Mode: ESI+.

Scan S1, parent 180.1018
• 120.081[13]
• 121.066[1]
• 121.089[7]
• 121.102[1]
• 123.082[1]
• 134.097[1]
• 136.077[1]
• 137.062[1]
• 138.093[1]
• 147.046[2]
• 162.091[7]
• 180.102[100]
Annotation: Likely formula C10H13NO2 ([M+H]+, ion C10H14NO2+). Likely class: Pyridines and derivatives. (p = 0.79). tR 3.4 min.
Peaks: 120.081 C8H10N+ (C2H4O2 lost); 121.089 C8H11N+•; 134.097 C9H12N+ (CH2O2 lost); 136.077 C8H10NO+ (C2H4O lost); 162.091 C10H12NO+ (H2O lost); 180.102 precursor

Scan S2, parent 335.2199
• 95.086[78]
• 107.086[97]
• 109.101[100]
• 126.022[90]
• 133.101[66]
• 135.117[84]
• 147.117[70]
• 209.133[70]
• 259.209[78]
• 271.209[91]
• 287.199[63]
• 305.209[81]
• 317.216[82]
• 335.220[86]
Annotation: The ion is C20H31O4+. (p = 0.90). tR 3.3 min.
Peaks: 95.086 C7H11+; 107.086 C8H11+; 109.101 C8H13+; 133.101 C10H13+; 135.117 C10H15+; 147.117 C11H15+; 287.199 C19H27O2+ (CH4O2 lost); 305.209 C19H29O3+ (CH2O lost); 335.220 precursor

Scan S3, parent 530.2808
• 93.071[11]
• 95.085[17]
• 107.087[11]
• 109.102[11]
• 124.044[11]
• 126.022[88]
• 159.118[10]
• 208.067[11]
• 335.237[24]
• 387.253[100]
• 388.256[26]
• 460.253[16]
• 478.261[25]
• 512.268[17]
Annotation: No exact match. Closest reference: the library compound, CC(CCC(=O)NCCS(=O)(=O)O)C1CCC2C3C=CC4CC(=O)CCC4(C)C3CC(O)C12C ([M+H]+ 496.2727), shifted by +34.0055 (+H2O2). Likely C26H43NO8S, observed as [M+H]+. Treat the relationship as a lead only. tR 3.5 min.
Peaks: 93.071 C7H9+; 95.085 C7H11+; 107.087 C8H11+; 126.022 C2H8NO3S+; 335.237 C24H31O+; 387.253 C24H35O4+; 512.268 C26H42NO7S+ (H2O lost)

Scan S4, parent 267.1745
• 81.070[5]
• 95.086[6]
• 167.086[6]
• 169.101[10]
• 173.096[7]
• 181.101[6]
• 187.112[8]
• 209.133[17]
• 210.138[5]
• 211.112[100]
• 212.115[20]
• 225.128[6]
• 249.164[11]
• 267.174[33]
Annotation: The ion is C19H23O+. (p = 0.99). tR 3.3 min.
Peaks: 81.070 C6H9+; 95.086 C7H11+; 167.086 C13H11+; 169.101 C13H13+ (C6H10O lost); 173.096 C12H13O+ (C7H10 lost); 181.101 C14H13+ (C5H10O lost); 187.112 C13H15O+ (C6H8 lost); 209.133 C16H17+ (C3H6O lost); 211.112 C15H15O+ (C4H8 lost); 225.128 C16H17O+ (C3H6 lost); 249.164 C19H21+ (H2O lost); 267.174 precursor

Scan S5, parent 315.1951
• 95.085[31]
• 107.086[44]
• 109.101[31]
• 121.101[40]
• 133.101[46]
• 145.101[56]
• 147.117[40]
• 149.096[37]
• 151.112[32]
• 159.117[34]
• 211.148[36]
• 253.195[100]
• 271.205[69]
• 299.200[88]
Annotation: The ion is C20H27O3+. (p = 0.95). tR 3.4 min.
Peaks: 95.085 C7H11+; 107.086 C8H11+; 109.101 C8H13+; 121.101 C9H13+; 133.101 C10H13+; 145.101 C11H13+; 147.117 C11H15+; 149.096 C10H13O+; 151.112 C10H15O+; 159.117 C12H15+; 211.148 C16H19+; 253.195 C19H25+ (CH2O3 lost); 271.205 C19H27O+ (CO2 lost)

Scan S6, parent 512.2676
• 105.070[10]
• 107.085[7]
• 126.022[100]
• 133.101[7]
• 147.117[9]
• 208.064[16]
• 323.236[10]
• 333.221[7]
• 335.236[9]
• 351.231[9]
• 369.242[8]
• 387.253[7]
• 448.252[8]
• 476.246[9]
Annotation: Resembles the [M+H-H2O]+ spectrum of taurohyocholic acid (CC(CCC(=O)NCCS(=O)(=O)O)C1CCC2C3C(O)C(O)C4CC(O)CCC4(C)C3CCC12C, m/z 498.2884); the precursor differs by +O -H2. That gives C26H42NO7S+. The formula is firmer than the structure. May be an in-source fragment of S3. tR 3.4 min.
Peaks: 105.070 C8H9+; 107.085 C8H11+; 126.022 C2H8NO3S+; 133.101 C10H13+; 147.117 C11H15+; 208.064 C7H14NO4S+; 333.221 C24H29O+; 351.231 C24H31O2+

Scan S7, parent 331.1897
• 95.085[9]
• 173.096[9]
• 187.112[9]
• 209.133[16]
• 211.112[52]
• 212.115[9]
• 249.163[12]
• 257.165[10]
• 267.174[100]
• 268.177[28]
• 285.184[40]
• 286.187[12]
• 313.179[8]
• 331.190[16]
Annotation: The ion is C20H27O4+. Likely class: Prenol lipids. (p = 1.00). tR 3.3 min.
Peaks: 95.085 C7H11+; 173.096 C12H13O+; 187.112 C13H15O+; 209.133 C16H17+; 211.112 C15H15O+; 249.163 C19H21+ (CH6O4 lost); 267.174 C19H23O+ (CH2O2 + H2O lost); 285.184 C19H25O2+ (CH2O2 lost); 313.179 C20H25O3+ (H2O lost); 331.190 precursor

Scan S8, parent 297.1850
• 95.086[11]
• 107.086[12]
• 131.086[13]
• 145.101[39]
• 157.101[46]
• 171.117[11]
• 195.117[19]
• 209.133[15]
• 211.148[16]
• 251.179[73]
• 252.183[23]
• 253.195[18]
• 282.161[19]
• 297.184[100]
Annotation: The ion is C20H25O2+. Likely class: Prenol lipids. (p = 1.00). tR 3.4 min.
Peaks: 95.086 C7H11+; 107.086 C8H11+; 131.086 C10H11+; 145.101 C11H13+; 157.101 C12H13+; 171.117 C13H15+; 195.117 C15H15+; 209.133 C16H17+ (C4H8O2 lost); 211.148 C16H19+ (C4H6O2 lost); 251.179 C19H23+ (CH2O2 lost); 253.195 C19H25+ (CO2 lost); 282.161 C19H22O2+•; 297.184 precursor

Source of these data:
Organism: Mus musculus
Mass spectrometer: Q-Exactive
Study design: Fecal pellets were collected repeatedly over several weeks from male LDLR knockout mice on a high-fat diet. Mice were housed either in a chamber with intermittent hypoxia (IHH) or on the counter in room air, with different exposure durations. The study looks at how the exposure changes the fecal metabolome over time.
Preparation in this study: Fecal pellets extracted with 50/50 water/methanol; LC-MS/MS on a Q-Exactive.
Genotype: LDLR knockout
Setting: On counter
Material: feces
Latitude and longitude as deposited: 32.84 N, 117.26 W
Cage: 3
Treatment: room air control
Dose: 8 weeks
Medium: high-fat diet
Time: collection 3
Extract: 50/50 water/methanol
Project: Mouse Fecal Metabolites
MassIVE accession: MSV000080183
